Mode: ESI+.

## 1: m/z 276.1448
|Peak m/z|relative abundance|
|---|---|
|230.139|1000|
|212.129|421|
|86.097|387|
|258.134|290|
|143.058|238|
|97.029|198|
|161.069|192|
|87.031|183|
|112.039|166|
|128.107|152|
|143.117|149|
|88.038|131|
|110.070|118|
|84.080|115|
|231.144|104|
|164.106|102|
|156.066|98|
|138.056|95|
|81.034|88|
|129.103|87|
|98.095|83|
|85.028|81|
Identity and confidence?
The ion is C12H22NO6+. Class: Carboxylic acids and derivatives. (p = 0.98). Eluted at 0.9 min.
Possible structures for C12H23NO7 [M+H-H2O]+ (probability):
CC(C)CC(NC(C=O)C(O)C(O)C(O)CO)C(=O)O 0.48
CC(C)CC(NCC(=O)C(O)C(O)C(O)CO)C(=O)O 0.06
other 0.46
Peaks:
258.134 = C12H20NO5+ loss of H2O
230.139 = C11H20NO4+ loss of CH2O2
212.129 = C11H18NO3+ loss of CH2O2 + H2O
164.106 = C10H14NO+ loss of C2H8O5
156.066 = C7H10NO3+ loss of C5H12O3
138.056 = C7H8NO2+ loss of C5H14O4
128.107 = C7H14NO+ loss of C5H8O5
112.039 = C5H6NO2+ loss of C7H16O4
97.029 = C5H5O2+ loss of C7H17NO4
86.097 = C5H12N+ loss of C7H10O6
85.028 = C4H5O2+ loss of C8H17NO4
84.080 = C5H10N+ loss of C7H12O6
81.034 = C5H5O+ loss of C7H17NO5

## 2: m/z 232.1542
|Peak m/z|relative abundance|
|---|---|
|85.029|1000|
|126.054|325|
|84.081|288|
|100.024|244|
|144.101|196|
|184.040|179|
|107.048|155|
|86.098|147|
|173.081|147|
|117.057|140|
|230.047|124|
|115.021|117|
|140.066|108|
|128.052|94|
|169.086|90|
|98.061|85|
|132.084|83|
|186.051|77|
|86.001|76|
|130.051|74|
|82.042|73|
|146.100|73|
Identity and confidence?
[M+H]+ of CAR 4:0, C11H21NO4 (rule-based lipid annotation). Eluted at 1.5 min.
Peaks:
173.081 = C8H13O4+ loss of C3H9N
169.086 = C9H13O3+ loss of C2H9NO
144.101 = C7H14NO2+ loss of C4H8O2
130.051 = C5H8NO3+ loss of C6H14O
126.054 = C6H8NO2+ loss of C5H14O2
117.057 = C8H7N+•
98.061 = C5H8NO+ loss of C6H14O3
85.029 = C4H5O2+ loss of C7H17NO2
84.081 = C5H10N+ loss of C6H12O4

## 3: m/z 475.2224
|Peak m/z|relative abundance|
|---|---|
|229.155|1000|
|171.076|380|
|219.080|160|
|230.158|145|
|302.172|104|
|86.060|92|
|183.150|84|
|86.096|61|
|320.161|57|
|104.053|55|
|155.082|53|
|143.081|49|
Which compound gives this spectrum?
Likely formula C20H34N4O7S ([M+H]+, ion C20H35N4O7S+). (p = 0.97). Eluted at 2.6 min.
Possible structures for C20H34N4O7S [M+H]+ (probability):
CCC(C)C(NC(=O)C1CCCN1C(=O)C(CCSC)NC(=O)C(N)CC(=O)O)C(=O)O (in silico) 0.12
CSCCC(NC(=O)C(N)CC(=O)O)C(=O)N1CCCC1C(=O)NC(CC(C)C)C(=O)O (in silico) 0.04
other 0.84
Peaks:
320.161 = C16H22N3O4+ loss of C4H13NO3S
302.172 = C13H24N3O5+ loss of C7H11NO2S
229.155 = C11H21N2O3+
183.150 = C10H19N2O+
171.076 = C7H11N2O3+
155.082 = C7H11N2O2+
143.081 = C6H11N2O2+
104.053 = C4H10NS+
86.096 = C5H12N+
86.060 = C4H8NO+

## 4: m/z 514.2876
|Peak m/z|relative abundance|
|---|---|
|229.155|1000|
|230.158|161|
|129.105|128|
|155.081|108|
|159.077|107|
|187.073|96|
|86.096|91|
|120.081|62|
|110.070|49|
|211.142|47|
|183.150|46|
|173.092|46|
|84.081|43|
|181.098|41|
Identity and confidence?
The ion is C23H40N5O8+. (p = 0.98). Eluted at 2.6 min.
Peaks:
229.155 = C11H21N2O3+
173.092 = C7H13N2O3+
159.077 = C6H11N2O3+
155.081 = C7H11N2O2+
120.081 = C8H10N+
110.070 = C5H8N3+
86.096 = C5H12N+
84.081 = C5H10N+

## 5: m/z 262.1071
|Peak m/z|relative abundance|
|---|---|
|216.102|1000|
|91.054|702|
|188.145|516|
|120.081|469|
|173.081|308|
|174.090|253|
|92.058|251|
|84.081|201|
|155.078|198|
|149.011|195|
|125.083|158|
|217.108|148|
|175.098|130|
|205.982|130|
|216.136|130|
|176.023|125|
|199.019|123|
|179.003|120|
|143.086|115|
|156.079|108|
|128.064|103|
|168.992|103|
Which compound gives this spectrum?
The ion is C14H16NO4+. (p = 0.90). Eluted at 3.2 min.
Possible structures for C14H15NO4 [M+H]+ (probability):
Ethyl 1-benzyl-3-hydroxy- 2-oxo[5H]pyrrole-4-carboxylate, CCOC(=O)C1=C(O)C(=O)N(Cc2ccccc2)C1 0.25
other 0.75
Peaks:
216.102 = C13H14NO2+ loss of CH2O2
175.098 = C11H13NO+•
173.081 = C8H13O4+ loss of C6H3N
143.086 = C11H11+ loss of C3H5NO4
120.081 = C8H10N+ loss of C6H6O4
91.054 = C7H7+ loss of C7H9NO4
84.081 = C5H10N+ loss of C9H6O4

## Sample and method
Organism or sample type: Gardnerella vaginalis
Mass spectrometer: maXis
Material: bacterial culture
Strain: Gardnerella vaginalis JCP7275
Method: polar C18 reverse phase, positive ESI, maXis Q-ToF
Extract: methanol
Medium: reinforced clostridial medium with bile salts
Time: 72 h anaerobic incubation
Title: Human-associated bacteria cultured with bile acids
